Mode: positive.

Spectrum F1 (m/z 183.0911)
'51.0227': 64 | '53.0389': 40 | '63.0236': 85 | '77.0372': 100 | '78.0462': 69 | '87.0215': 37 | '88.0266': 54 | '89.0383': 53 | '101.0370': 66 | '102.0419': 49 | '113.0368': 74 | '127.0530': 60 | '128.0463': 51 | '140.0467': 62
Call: Ion formula C12H11N2+; adduct and structure open. RT 1.7 min.
Annotated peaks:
  127.0530 C10H7+
  113.0368 C9H5+
  101.0370 C8H5+
  89.0383 C7H5+
  77.0372 C6H5+
  63.0236 C5H3+
  53.0389 C4H5+
  51.0227 C4H3+

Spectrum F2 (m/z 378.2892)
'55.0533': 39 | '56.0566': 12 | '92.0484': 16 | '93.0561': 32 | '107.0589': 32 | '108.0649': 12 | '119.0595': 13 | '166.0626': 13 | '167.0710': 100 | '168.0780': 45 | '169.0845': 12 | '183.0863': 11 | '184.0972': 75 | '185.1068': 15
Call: Unknown. RT 2.5 min.

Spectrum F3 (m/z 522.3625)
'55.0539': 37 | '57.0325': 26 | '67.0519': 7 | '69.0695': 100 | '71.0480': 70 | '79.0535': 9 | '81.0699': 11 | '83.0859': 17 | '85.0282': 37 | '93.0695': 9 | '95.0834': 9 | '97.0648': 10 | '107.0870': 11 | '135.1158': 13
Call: Likely formula C26H48O9 ([M+NH4]+, ion C26H52NO9+). Likely class: Fatty Acyls. RT 2.4 min.
Annotated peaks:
  135.1158 C10H15+
  97.0648 C6H9O+
  93.0695 C7H9+
  85.0282 C4H5O2+
  83.0859 C6H11+
  81.0699 C6H9+
  79.0535 C6H7+
  71.0480 C4H7O+
  69.0695 C5H9+
  57.0325 C3H5O+
  55.0539 C4H7+
Chance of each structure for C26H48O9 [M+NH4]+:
  30% Rha-C10-C10, CCCCCCCC(CC(=O)O)OC(=O)CC(CCCCCCC)OC1OC(C)C(O)C(O)C1O
  70% not listed

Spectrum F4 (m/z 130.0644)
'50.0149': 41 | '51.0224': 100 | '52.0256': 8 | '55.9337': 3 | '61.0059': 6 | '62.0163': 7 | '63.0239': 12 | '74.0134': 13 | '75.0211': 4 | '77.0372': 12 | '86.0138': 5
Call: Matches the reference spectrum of Quinoline. Formula C9H7N, ion [M+H]+, structure c1ccc2ncccc2c1. Class: Quinolines and derivatives. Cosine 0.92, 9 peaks. RT 1.4 min.
Annotated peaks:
  77.0372 C6H5+ phenyl
  63.0239 C5H3+
  51.0224 C4H3+

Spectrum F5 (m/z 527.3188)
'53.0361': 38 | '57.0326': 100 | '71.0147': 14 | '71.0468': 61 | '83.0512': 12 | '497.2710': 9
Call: Likely formula C26H48O9 ([M+Na]+, ion C26H48NaO9+). Another ion of the same compound would help confirm this. RT 2.4 min.
Annotated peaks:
  497.2710 C24H42NaO9+
  57.0326 C3H5O+

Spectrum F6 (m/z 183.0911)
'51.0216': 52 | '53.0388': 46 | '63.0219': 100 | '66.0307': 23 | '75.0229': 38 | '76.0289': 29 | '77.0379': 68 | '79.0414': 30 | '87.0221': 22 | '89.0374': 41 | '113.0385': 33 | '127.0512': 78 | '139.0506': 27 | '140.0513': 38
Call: Likely formula C12H10N2 ([M+H]+, ion C12H11N2+). RT 1.7 min.
Annotated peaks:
  113.0385 C9H5+
  89.0374 C7H5+
  77.0379 C6H5+
  63.0219 C5H3+
  53.0388 C4H5+
  51.0216 C4H3+
Chance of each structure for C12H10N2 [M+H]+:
  7% 5,10-dihydrophenazine, c1ccc2c(c1)Nc1ccccc1N2
  5% 9H-carbazol-3-amine, Nc1ccc2[nH]c3ccccc3c2c1
  88% not listed

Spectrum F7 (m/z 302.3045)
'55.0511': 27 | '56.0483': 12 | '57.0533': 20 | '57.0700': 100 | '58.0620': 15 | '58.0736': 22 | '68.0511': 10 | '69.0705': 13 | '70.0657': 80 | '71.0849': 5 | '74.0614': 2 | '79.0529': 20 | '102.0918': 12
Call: Likely formula C18H39NO2 ([M+H]+, ion C18H40NO2+). RT 2.2 min.
Annotated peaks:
  102.0918 C5H12NO+
  79.0529 C6H7+
  71.0849 C5H11+
  70.0657 C4H8N+
  69.0705 C5H9+
  57.0700 C4H9+
  56.0483 C3H6N+

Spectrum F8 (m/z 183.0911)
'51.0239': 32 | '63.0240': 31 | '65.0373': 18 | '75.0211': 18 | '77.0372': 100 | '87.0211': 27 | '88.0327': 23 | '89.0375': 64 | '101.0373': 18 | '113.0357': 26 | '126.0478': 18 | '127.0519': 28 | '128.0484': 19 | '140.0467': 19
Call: Likely formula C12H10N2 ([M+H]+, ion C12H11N2+). RT 1.7 min.
Annotated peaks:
  128.0484 C9H6N+
  101.0373 C8H5+
  89.0375 C7H5+
  77.0372 C6H5+
  65.0373 C5H5+
  63.0240 C5H3+
  51.0239 C4H3+
Chance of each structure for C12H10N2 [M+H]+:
  7% 5,10-dihydrophenazine, c1ccc2c(c1)Nc1ccccc1N2
  5% 9H-carbazol-3-amine, Nc1ccc2[nH]c3ccccc3c2c1
  88% not listed

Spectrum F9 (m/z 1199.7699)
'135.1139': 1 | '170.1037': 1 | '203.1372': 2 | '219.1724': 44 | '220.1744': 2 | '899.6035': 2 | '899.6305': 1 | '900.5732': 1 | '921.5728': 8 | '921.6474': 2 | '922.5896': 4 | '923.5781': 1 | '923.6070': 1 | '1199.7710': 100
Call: [M+Na]+ of C73H108O12: Antioxidant 1010, CC(C)(C)c1cc(CCC(=O)OCC(COC(=O)CCc2cc(C(C)(C)C)c(O)c(C(C)(C)C)c2)(COC(=O)CCc2cc(C(C)(C)C)c(O)c(C(C)(C)C)c2)COC(=O)CCc2cc(C(C)(C)C)c(O)c(C(C)(C)C)c2)cc(C(C)(C)C)c1O. RT 3.3 min.
Chance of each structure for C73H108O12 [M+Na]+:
  92% Antioxidant 1010, CC(C)(C)c1cc(CCC(=O)OCC(COC(=O)CCc2cc(C(C)(C)C)c(O)c(C(C)(C)C)c2)(COC(=O)CCc2cc(C(C)(C)C)c(O)c(C(C)(C)C)c2)COC(=O)CCc2cc(C(C)(C)C)c(O)c(C(C)(C)C)c2)cc(C(C)(C)C)c1O
  8% not listed

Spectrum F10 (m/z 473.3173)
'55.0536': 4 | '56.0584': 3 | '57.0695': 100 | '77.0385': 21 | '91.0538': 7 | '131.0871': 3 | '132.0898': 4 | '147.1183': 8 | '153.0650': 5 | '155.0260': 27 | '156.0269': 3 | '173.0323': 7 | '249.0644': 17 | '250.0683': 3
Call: Ion formula C29H46O3P+; adduct and structure open. Likely class: Benzene and substituted derivatives. RT 3.1 min.
Annotated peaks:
  249.0644 C13H14O3P+
  91.0538 C7H7+
  77.0385 C6H5+
  57.0695 C4H9+
  55.0536 C4H7+

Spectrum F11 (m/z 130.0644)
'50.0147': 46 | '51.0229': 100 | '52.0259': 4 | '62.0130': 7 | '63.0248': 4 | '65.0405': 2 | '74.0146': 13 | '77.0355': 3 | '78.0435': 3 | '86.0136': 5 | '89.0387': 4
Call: Level 2: Quinoline | C9H7N | [M+H]+ | c1ccc2ncccc2c1. (Organoheterocyclic compounds / Quinolines and derivatives). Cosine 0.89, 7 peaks. RT 1.4 min.
Annotated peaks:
  51.0229 C4H3+

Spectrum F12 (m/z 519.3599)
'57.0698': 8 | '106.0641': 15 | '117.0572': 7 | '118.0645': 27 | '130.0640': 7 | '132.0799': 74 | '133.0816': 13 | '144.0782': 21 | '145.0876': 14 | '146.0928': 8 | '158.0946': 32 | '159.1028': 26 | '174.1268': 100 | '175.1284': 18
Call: No annotation. RT 2.7 min.

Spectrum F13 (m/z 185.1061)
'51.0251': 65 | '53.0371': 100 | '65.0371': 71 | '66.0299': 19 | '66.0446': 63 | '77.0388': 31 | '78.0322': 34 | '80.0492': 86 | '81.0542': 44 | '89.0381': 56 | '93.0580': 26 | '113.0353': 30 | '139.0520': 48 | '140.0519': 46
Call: Likely formula C12H12N2 ([M+H]+, ion C12H13N2+). RT 1.8 min.
Annotated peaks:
  89.0381 C7H5+
  80.0492 C5H6N+
  78.0322 C5H4N+
  77.0388 C6H5+
  65.0371 C5H5+
  53.0371 C4H5+

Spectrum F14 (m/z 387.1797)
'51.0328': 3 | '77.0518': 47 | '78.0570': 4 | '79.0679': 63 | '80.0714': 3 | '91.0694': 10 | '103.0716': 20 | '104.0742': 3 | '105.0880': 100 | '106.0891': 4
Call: No confident match or formula. RT 2.0 min.

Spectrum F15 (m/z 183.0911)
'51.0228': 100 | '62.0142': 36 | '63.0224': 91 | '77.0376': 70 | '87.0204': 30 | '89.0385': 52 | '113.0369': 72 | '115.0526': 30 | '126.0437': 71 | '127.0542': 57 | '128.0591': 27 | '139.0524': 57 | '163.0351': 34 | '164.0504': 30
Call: Ion formula C12H11N2+; adduct and structure open. RT 1.7 min.
Annotated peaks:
  139.0524 C11H7+
  127.0542 C10H7+
  115.0526 C9H7+
  113.0369 C9H5+
  89.0385 C7H5+
  77.0376 C6H5+
  63.0224 C5H3+
  51.0228 C4H3+

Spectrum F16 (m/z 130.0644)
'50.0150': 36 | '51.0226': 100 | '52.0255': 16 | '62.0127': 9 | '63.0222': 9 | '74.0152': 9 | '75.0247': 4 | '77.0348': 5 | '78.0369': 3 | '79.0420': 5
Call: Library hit: Quinoline; C9H7N; [M+H]+; c1ccc2ncccc2c1. (Organoheterocyclic compounds / Quinolines and derivatives). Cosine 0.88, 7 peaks. RT 1.3 min.
Annotated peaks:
  63.0222 C5H3+
  51.0226 C4H3+

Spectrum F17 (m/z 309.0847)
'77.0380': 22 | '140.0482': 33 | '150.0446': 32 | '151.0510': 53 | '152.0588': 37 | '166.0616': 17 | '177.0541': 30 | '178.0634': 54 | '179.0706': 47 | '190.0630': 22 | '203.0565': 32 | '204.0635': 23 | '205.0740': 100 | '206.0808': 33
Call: Likely formula C17H12N2O4 ([M+H]+, ion C17H13N2O4+). RT 1.6 min.
Annotated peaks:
  205.0740 C14H9N2+
  204.0635 C11H10NO3+
  190.0630 C14H8N+
  178.0634 C13H8N+
  177.0541 C10H9O3+
  151.0510 C7H7N2O2+
  140.0482 C10H6N+
  77.0380 C6H5+
Chance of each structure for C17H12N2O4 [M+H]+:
  36% Flazin, O=C(O)c1cc2c([nH]c3ccccc32)c(-c2ccc(CO)o2)n1
  4% O=C(O)C(=Cc1c[nH]c2ncccc12)c1ccc2c(c1)OCO2
  60% not listed

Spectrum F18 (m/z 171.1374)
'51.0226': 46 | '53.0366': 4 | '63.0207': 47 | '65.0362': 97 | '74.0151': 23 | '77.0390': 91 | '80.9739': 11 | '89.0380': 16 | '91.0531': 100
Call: Likely formula C10H18O2 ([M+H]+, ion C10H19O2+). RT 2.2 min.
Annotated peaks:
  91.0531 C7H7+
  77.0390 C6H5+
  51.0226 C4H3+
Chance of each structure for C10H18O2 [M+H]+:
  5% 2-exo-hydroxy-1,8-cineole, CC1(C)OC2(C)CCC1CC2O
  5% gamma-Decalactone, CCCCCCC1CCC(=O)O1
  3% 8-hydroxy-3-methylnon-2-en-4-one, CC=C(C)C(=O)CCCC(C)O
  3% C=CC1(C)CCC(C(C)(C)O)O1
  84% not listed

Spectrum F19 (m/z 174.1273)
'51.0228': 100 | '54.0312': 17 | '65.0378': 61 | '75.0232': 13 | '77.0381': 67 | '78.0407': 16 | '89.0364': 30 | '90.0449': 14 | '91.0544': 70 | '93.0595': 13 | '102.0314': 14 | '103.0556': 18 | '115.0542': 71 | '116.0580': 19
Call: Ion formula C12H16N+; adduct and structure open. RT 2.5 min.
Annotated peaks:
  115.0542 C9H7+
  91.0544 C7H7+
  77.0381 C6H5+
  65.0378 C5H5+
  51.0228 C4H3+

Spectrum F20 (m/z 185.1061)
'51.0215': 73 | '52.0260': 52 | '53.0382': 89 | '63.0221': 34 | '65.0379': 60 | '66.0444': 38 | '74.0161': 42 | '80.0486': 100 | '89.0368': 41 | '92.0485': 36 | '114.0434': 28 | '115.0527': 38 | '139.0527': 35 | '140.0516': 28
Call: Likely formula C12H12N2 ([M+H]+, ion C12H13N2+). RT 1.8 min.
Annotated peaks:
  139.0527 C11H7+
  115.0527 C9H7+
  92.0485 C6H6N+
  89.0368 C7H5+
  80.0486 C5H6N+
  65.0379 C5H5+
  63.0221 C5H3+
  53.0382 C4H5+
  51.0215 C4H3+

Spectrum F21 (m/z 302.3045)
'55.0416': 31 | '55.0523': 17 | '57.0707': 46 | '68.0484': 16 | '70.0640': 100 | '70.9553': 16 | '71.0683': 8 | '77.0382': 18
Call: Ion formula C18H40NO2+; adduct and structure open. RT 2.2 min.
Annotated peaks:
  70.0640 C4H8N+
  68.0484 C4H6N+
  57.0707 C4H9+

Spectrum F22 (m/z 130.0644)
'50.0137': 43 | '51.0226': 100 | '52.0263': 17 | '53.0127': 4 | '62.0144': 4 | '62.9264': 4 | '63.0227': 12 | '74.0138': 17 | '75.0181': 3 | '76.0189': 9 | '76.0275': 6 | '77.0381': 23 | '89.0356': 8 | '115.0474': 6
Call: Level 2: Quinoline | C9H7N | [M+H]+ | c1ccc2cccnc2c1. Belongs to Organoheterocyclic compounds > Quinolines and derivatives. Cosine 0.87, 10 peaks. RT 1.6 min.
Annotated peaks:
  77.0381 C6H5+ phenyl
  63.0227 C5H3+
  51.0226 C4H3+

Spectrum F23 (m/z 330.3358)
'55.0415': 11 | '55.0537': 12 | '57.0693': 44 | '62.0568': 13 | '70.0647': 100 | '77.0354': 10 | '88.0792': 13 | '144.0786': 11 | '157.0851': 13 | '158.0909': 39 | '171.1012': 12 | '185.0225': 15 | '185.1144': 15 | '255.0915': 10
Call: Ion formula C20H44NO2+; adduct and structure open. Likely class: Fatty Acyls. RT 2.4 min.
Annotated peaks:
  57.0693 C4H9+
  55.0537 C4H7+

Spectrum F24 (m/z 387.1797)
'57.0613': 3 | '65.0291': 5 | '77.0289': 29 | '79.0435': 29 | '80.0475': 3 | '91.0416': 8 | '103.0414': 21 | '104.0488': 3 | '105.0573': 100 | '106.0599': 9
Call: Unassigned. RT 2.0 min.

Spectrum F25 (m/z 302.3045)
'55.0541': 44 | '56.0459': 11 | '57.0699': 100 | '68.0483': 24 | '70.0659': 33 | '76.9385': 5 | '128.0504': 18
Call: Ion formula C18H40NO2+; adduct and structure open. Likely class: Organonitrogen compounds. RT 2.2 min.
Annotated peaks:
  70.0659 C4H8N+
  68.0483 C4H6N+
  57.0699 C4H9+
  55.0541 C4H7+
Chance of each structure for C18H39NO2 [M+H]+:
  37% 2,2'-(Tetradecylimino)diethanol, CCCCCCCCCCCCCCN(CCO)CCO
  63% not listed

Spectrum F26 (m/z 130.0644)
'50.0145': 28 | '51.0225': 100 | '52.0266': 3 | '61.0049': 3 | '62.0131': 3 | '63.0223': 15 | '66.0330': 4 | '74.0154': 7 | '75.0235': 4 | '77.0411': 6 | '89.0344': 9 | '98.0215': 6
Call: [M+H]+, C9H7N, c1ccc2ncccc2c1, Quinoline [level 2]. Compound class: Quinolines and derivatives. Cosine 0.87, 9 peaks. RT 1.6 min.
Annotated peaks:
  63.0223 C5H3+
  51.0225 C4H3+

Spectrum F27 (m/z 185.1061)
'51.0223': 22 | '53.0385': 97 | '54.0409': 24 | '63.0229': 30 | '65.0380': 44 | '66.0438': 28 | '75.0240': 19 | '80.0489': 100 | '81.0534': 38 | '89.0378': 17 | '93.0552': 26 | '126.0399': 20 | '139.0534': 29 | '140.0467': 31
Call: Likely formula C12H12N2 ([M+H]+, ion C12H13N2+). RT 1.8 min.
Annotated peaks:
  139.0534 C11H7+
  89.0378 C7H5+
  80.0489 C5H6N+
  65.0380 C5H5+
  63.0229 C5H3+
  53.0385 C4H5+
  51.0223 C4H3+

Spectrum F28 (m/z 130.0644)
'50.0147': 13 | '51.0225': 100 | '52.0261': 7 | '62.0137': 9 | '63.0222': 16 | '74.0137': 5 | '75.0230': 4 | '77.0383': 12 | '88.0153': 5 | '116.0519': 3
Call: [M+H]+, C9H7N, c12ccccc1cccn2, Quinoline [level 2]. Belongs to Quinolines and derivatives. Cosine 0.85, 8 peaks. RT 1.6 min.
Annotated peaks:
  77.0383 C6H5+ phenyl
  63.0222 C5H3+
  51.0225 C4H3+

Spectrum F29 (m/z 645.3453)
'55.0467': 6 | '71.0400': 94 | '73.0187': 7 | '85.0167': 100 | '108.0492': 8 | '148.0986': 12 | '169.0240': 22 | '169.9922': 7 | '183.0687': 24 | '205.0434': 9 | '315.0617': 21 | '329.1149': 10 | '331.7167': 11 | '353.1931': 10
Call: Not annotated. RT 2.0 min.

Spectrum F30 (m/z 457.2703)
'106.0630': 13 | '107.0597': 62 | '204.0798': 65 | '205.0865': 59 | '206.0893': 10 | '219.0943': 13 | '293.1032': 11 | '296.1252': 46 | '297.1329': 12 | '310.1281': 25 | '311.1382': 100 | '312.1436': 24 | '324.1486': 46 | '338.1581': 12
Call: No confident match or formula. RT 1.7 min.

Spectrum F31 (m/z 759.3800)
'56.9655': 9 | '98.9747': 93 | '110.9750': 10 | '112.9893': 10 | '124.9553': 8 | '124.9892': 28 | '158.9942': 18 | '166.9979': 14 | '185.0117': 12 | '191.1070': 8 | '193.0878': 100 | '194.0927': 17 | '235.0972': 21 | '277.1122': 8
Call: No annotation. RT 1.8 min.

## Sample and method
Organism or sample type: Antarctic bacteria
Acquired on: Agilent QTOF
Preparation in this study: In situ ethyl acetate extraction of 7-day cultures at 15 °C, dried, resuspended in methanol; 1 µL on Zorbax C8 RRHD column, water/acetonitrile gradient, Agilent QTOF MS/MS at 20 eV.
Medium: M2
Title: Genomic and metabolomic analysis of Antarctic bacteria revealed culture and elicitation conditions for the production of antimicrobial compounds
